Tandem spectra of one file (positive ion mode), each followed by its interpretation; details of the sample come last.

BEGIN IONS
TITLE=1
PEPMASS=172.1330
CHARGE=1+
55.0550 24
58.0660 51
67.0549 402 C5H7+
68.0583 33
71.0498 32
72.0451 54
72.0815 45
81.0706 33
83.0862 47 C6H11+ (C3H7NO2 lost)
86.0969 121
89.0716 54
90.9038 61
95.0860 45 C7H11+ (C2H7NO2 lost)
100.1124 999
101.1158 78
109.1014 824 C8H13+ (CH5NO2 lost)
110.1048 112
111.0808 52 C7H11O+ (C2H7NO lost)
119.0856 54 C9H11+ (2 H2O + NH3 lost)
128.1435 205
130.0614 42
130.9666 40
131.9300 91
137.0961 53 C9H13O+ (H2O + NH3 lost)
148.9770 28
149.9403 106
155.1066 145 C9H15O2+ (NH3 lost)
168.2104 22
172.1332 44 C9H18NO2+ precursor
END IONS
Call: The ion is C9H18NO2+. (p = 1.00). Retention time: 6.4 min.

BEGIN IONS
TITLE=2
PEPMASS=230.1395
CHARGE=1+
60.0115 45
148.0867 158 C8H10N3+ (C4H6N2 lost)
166.0916 50
184.8885 80
189.1134 138 C10H13N4+ (C2H3N lost)
190.0965 64
228.0479 50
230.1397 999 C12H16N5+ precursor
END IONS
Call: The ion is C12H16N5+. (p = 0.94). Retention time: 6.5 min.

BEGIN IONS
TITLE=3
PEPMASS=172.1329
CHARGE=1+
55.0550 29
58.0659 69
67.0549 423 C5H7+
72.0449 33
72.0814 57
81.0704 38
83.0860 42 C6H11+ (C3H7NO2 lost)
86.0969 105
89.0715 56
90.9037 40
91.8882 87
95.0860 74 C7H11+ (C2H7NO2 lost)
100.1124 999
101.1157 36
105.0382 22
109.1014 764 C8H13+ (CH5NO2 lost)
110.1048 70
111.0809 29
119.0856 65 C9H11+ (2 H2O + NH3 lost)
128.1433 249
131.9297 91
137.0960 81 C9H13O+ (H2O + NH3 lost)
148.9767 28
149.9405 82
155.1064 162 C9H15O2+ (NH3 lost)
156.1094 25
172.1330 35 C9H18NO2+ precursor
END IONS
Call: The ion is C9H18NO2+. (p = 1.00). Retention time: 6.6 min.

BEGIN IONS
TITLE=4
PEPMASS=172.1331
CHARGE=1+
55.0549 35
58.0658 64
67.0548 401 C5H7+
68.0582 29
69.0706 21
70.9119 23
71.0498 33
72.0450 47
72.0813 85
83.0860 30
86.0968 160
88.8775 27
89.0712 32
91.0546 33
93.0703 30
95.0857 34
96.0366 22
96.1133 23
100.1124 999
101.1158 45
109.1014 599 C8H13+ (CH5NO2 lost)
110.1047 65
111.0807 32
115.8788 21
128.1433 213
130.9664 32
131.9298 53
137.0961 29
149.9408 29
155.1064 124 C9H15O2+ (NH3 lost)
END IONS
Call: The ion is C9H18NO2+. (p = 1.00). Retention time: 6.7 min.

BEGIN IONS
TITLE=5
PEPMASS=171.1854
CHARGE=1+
59.0498 21
67.0549 237 C5H7+
72.0450 48
72.0814 61 C4H10N+ (C6H13N lost)
83.0861 31
86.0970 76 C5H12N+ (C5H11N lost)
89.0714 62
95.0859 21
100.1124 999 C6H14N+ (C4H9N lost)
101.1158 62
109.1014 403
110.1046 32
111.0805 39
119.0857 32
128.1433 95 C8H18N+ (C2H5N lost)
130.0611 21
137.0959 34
140.9608 23
149.9403 47
155.1067 97
171.1854 28 C10H23N2+ precursor
END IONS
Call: Ion C10H23N2+, likely [M+H]+ of C10H22N2; structure open. (p = 0.90). Retention time: 6.9 min.

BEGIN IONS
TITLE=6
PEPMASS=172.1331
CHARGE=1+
58.0659 62
67.0549 311 C5H7+
71.0497 35
72.0814 67
81.0705 36
83.0861 42 C6H11+ (C3H7NO2 lost)
86.0970 88
89.0714 29
90.9037 29
91.8883 44
95.0859 25
100.1124 999
101.1158 38
109.1014 514 C8H13+ (CH5NO2 lost)
110.1048 69
111.0807 36
119.0855 34
128.1435 222
130.0610 44
131.9298 37
137.0959 37
149.9405 27
155.1068 113 C9H15O2+ (NH3 lost)
172.1329 32 C9H18NO2+ precursor
END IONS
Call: The ion is C9H18NO2+. (p = 1.00). Retention time: 6.9 min.

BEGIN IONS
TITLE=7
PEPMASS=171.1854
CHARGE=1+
67.0549 102 C5H7+
72.0813 49 C4H10N+ (C6H13N lost)
83.0860 23
86.0970 75 C5H12N+ (C5H11N lost)
89.0715 31
91.0547 21
100.1124 999 C6H14N+ (C4H9N lost)
101.1158 66
109.1014 214
110.1046 39
128.1435 136 C8H18N+ (C2H5N lost)
155.1065 56
171.1854 38 C10H23N2+ precursor
END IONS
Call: Ion C10H23N2+, likely [M+H]+ of C10H22N2; structure open. (p = 0.91). Retention time: 7.2 min.

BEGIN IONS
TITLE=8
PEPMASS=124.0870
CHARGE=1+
54.0346 32 C3H4N+ (C3H6N2 lost)
56.0502 10 C3H6N+ (C3H4N2 lost)
81.0453 152 C4H5N2+ (C2H5N lost)
82.0531 132
83.0564 21
83.0609 119 C4H7N2+ (C2H3N lost)
84.0449 140
95.0607 8 C5H7N2+ (CH3N lost)
107.0607 24 C6H7N2+ (NH3 lost)
124.0870 999 C6H10N3+ precursor
END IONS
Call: The ion is C6H10N3+. (p = 0.98). Retention time: 7.8 min.

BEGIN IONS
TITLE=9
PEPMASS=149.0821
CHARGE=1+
65.8956 62
67.0297 999 C3H3N2+ (C4H6N2 lost)
93.1004 59
107.0606 120 C6H7N2+ (CH2N2 lost)
108.9046 71
149.0822 146 C7H9N4+ precursor
END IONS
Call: Ion C7H9N4+, likely [M+H]+ of C7H8N4; structure open. (p = 0.92). Retention time: 7.9 min.
Candidates for C7H8N4 [M+H]+, with the chance of each: 5H-imidazo[1,5-a][1,4]diazepin-3-amine, Nc1ncc2n1CC=CN=C2 (8%) | (4,6-Dimethylpyrimidin-2-yl)cyanamide, Cc1cc(C)nc(NC#N)n1 (4%) | other (88%)

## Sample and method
Instrument: Q Exactive
Study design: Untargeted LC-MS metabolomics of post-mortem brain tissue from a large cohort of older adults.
Material: standard mix
Run type: standard
Dataset: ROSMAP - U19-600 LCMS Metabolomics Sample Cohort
